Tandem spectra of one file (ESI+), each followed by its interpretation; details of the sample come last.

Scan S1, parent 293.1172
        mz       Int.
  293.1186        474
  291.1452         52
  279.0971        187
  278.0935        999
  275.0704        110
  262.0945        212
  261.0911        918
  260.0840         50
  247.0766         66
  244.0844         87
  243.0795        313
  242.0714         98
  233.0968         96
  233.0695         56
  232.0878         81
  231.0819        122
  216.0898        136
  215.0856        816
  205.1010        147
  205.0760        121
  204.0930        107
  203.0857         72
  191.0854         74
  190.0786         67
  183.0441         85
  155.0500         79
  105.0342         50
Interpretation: Ion C19H17O3+, likely [M+H]+ of C19H16O3; structure open. Likely class: Benzene and substituted derivatives. (p = 1.00). tR 9.6 min.
Peak formulas, by exact mass: 105.0342 = C7H5O+; 155.0500 = C11H7O+; 183.0441 = C12H7O2+; 191.0854 = C15H11+; 203.0857 = C16H11+; 205.1010 = C16H13+; 215.0856 = C17H11+; 231.0819 = C17H11O+; 233.0968 = C17H13O+; 243.0795 = C18H11O+; 247.0766 = C17H11O2+; 261.0911 = C18H13O2+; 293.1186 = precursor

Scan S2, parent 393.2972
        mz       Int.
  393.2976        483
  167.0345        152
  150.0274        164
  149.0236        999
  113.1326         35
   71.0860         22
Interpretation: The ion is C24H41O4+. Possibly formed in the source. (p = 0.96). tR 17.8 min.
Peak formulas, by exact mass: 149.0236 = C8H5O3+; 167.0345 = C8H7O4+; 393.2976 = precursor

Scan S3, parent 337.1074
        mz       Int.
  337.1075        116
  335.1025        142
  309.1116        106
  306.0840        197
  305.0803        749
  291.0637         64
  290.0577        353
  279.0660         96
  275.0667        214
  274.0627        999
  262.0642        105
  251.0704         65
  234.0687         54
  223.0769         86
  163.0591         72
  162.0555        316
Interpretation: The ion is C20H17O5+. (p = 0.97). tR 9.1 min.
Peak formulas, by exact mass: 223.0769 = C15H11O2+; 251.0704 = C16H11O3+; 279.0660 = C17H11O4+; 305.0803 = C19H13O4+; 309.1116 = C19H17O4+

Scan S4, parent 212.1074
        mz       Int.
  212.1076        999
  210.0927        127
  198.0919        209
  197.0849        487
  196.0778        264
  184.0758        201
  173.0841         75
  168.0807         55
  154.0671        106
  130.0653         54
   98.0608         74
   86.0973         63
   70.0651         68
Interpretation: Level 4: C14H13NO | [M+H]+. tR 11.0 min.
Peak formulas, by exact mass: 70.0651 = C4H8N+; 98.0608 = C5H8NO+; 130.0653 = C9H8N+; 168.0807 = C12H10N+; 184.0758 = C12H10NO+; 196.0778 = C13H10NO+; 198.0919 = C13H12NO+; 212.1076 = precursor

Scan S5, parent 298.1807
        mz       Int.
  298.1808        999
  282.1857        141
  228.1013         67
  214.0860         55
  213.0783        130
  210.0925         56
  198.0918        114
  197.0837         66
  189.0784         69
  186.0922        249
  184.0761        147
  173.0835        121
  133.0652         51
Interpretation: C19H24NO2+ fits the precursor and fragments; [M+H]+ of C19H23NO2. Structure not assigned. tR 10.1 min.
Peak formulas, by exact mass: 133.0652 = C9H9O+; 184.0761 = C12H10NO+; 186.0922 = C12H12NO+; 198.0918 = C13H12NO+; 210.0925 = C14H12NO+; 214.0860 = C13H12NO2+; 228.1013 = C14H14NO2+; 298.1808 = precursor

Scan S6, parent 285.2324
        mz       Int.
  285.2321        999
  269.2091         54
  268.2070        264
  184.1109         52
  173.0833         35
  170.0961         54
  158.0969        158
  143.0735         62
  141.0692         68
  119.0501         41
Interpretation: Ion formula probably C19H29N2+. (p = 0.89). tR 9.2 min.
Peak formulas, by exact mass: 141.0692 = C11H9+; 158.0969 = C11H12N+; 170.0961 = C12H12N+; 268.2070 = C19H26N+; 285.2321 = precursor

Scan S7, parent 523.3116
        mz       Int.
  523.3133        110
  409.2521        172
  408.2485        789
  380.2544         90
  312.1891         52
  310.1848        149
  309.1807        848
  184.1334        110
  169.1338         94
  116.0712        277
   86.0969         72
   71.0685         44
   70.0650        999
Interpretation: Ion C26H43N4O7+, likely [M+H]+ of C26H42N4O7; structure open. (p = 0.96). tR 8.2 min.
Peak formulas, by exact mass: 70.0650 = C4H8N+; 86.0969 = C5H12N+; 116.0712 = C5H10NO2+; 169.1338 = C9H17N2O+; 184.1334 = C10H18NO2+; 309.1807 = C16H25N2O4+; 380.2544 = C20H34N3O4+; 408.2485 = C21H34N3O5+; 523.3133 = precursor

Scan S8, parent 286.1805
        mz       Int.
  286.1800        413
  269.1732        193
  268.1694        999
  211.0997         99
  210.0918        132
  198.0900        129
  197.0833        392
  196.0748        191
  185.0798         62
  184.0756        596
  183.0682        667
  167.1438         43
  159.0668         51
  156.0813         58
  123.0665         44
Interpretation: Ion C18H24NO2+; neutral C18H23NO2, RDBE 8; structure open. tR 8.9 min.
Peak formulas, by exact mass: 156.0813 = C11H10N+; 167.1438 = C11H19O+; 184.0756 = C12H10NO+; 268.1694 = C18H22NO+; 286.1800 = precursor

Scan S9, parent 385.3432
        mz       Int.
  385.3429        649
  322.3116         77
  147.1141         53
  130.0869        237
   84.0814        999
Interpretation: Ion C22H45N2O3+, likely [M+H]+ of C22H44N2O3; structure open. (p = 0.99). tR 11.4 min.
Chance of each structure for C22H44N2O3 [M+H]+: 2-amino-6-(hexadecanoylamino)hexanoic acid, CCCCCCCCCCCCCCCC(=O)NCCCCC(N)C(=O)O: 0.18; Lys-C16:0, CCCCCCCCCCCCCCCC(=O)NC(CCCCN)C(=O)O: 0.12; other: 0.70
Peak formulas, by exact mass: 84.0814 = C5H10N+; 130.0869 = C6H12NO2+; 147.1141 = C6H15N2O2+; 322.3116 = C21H40NO+; 385.3429 = precursor

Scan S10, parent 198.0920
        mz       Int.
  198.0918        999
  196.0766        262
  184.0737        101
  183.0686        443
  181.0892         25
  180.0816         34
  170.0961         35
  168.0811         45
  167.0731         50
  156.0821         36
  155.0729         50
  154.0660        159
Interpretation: The ion is C13H12NO+. (p = 1.00). tR 11.0 min.
Peak formulas, by exact mass: 154.0660 = C11H8N+; 156.0821 = C11H10N+; 168.0811 = C12H10N+; 170.0961 = C12H12N+; 180.0816 = C13H10N+; 198.0918 = precursor

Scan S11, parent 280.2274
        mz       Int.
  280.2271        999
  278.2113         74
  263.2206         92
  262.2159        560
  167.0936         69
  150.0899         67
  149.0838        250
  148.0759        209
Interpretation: Ion C17H30NO2+, likely [M+H]+ of C17H29NO2; structure open. (p = 0.88). tR 8.4 min.
Peak formulas, by exact mass: 148.0759 = C9H10NO+; 262.2159 = C17H28NO+; 280.2271 = precursor

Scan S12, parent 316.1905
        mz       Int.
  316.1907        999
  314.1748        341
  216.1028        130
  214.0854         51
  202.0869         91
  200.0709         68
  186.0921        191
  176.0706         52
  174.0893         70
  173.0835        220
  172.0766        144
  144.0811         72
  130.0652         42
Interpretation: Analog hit: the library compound | CCCCCCCCCc1c(C)c(O)c2ccccc2[n+]1[O-] | [M+H]+ | delta +13.9793 | +O -H2. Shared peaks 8, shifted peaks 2. Likely C19H25NO3, observed as [M+H]+. Treat the relationship as a lead only. tR 9.2 min.
Peak formulas, by exact mass: 130.0652 = C9H8N+; 144.0811 = C10H10N+; 172.0766 = C11H10NO+; 176.0706 = C10H10NO2+; 186.0921 = C12H12NO+; 200.0709 = C12H10NO2+; 202.0869 = C12H12NO2+; 214.0854 = C13H12NO2+; 316.1907 = precursor

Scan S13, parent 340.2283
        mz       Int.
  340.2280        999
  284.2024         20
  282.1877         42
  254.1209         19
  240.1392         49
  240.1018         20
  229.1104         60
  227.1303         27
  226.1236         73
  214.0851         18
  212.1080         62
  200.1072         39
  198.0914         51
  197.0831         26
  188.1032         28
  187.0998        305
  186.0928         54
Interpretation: Ion C22H30NO2+, likely [M+H]+ of C22H29NO2; structure open. Likely class: Quinolines and derivatives. (p = 0.94). tR 11.3 min.
Peak formulas, by exact mass: 186.0928 = C12H12NO+; 198.0914 = C13H12NO+; 200.1072 = C13H14NO+; 212.1080 = C14H14NO+; 226.1236 = C15H16NO+; 240.1018 = C15H14NO2+; 240.1392 = C16H18NO+; 282.1877 = C19H24NO+; 284.2024 = C19H26NO+; 340.2280 = precursor

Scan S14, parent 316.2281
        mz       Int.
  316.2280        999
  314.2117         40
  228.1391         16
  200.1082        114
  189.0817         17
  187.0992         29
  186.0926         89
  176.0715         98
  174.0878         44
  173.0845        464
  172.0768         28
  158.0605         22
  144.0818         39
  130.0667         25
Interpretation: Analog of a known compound (CCCCCCCCCc1c(C)c(O)c2ccccc2[n+]1[O-]); mass difference +14.0157, +CH2. 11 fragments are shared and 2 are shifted. That gives C20H29NO2 ([M+H]+). Likely change: one more CH2 (methylated form or homolog). The scaffold is a hypothesis. tR 12.3 min.
Peak formulas, by exact mass: 130.0667 = C9H8N+; 144.0818 = C10H10N+; 158.0605 = C10H8NO+; 172.0768 = C11H10NO+; 176.0715 = C10H10NO2+; 186.0926 = C12H12NO+; 200.1082 = C13H14NO+; 228.1391 = C15H18NO+; 316.2280 = precursor

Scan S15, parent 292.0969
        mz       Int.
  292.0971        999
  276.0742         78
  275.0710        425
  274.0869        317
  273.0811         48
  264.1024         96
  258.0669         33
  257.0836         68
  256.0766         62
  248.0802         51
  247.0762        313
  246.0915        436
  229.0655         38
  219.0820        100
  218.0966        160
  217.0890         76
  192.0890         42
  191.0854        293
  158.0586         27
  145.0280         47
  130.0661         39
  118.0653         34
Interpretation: Ion C18H14NO3+, likely [M+H]+ of C18H13NO3; structure open. (p = 0.91). tR 9.2 min.
Peak formulas, by exact mass: 118.0653 = C8H8N+; 130.0661 = C9H8N+; 145.0280 = C9H5O2+; 191.0854 = C15H11+; 218.0966 = C16H12N+; 219.0820 = C16H11O+; 229.0655 = C17H9O+; 246.0915 = C17H12NO+; 247.0762 = C17H11O2+; 256.0766 = C18H10NO+; 264.1024 = C17H14NO2+; 274.0869 = C18H12NO2+; 275.0710 = C18H11O3+; 292.0971 = precursor

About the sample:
Sample origin: Burkholderia thailandensis
MS platform: impact II
Preparation in this study: Ethyl acetate extraction of cultures (solid phase extraction C18 for Burkholderia); reverse phase C18 LC-MS on a Bruker impact II, positive electrospray; sulfadimethoxine internal standard.
Sample: material: bacterial culture extract
Accession: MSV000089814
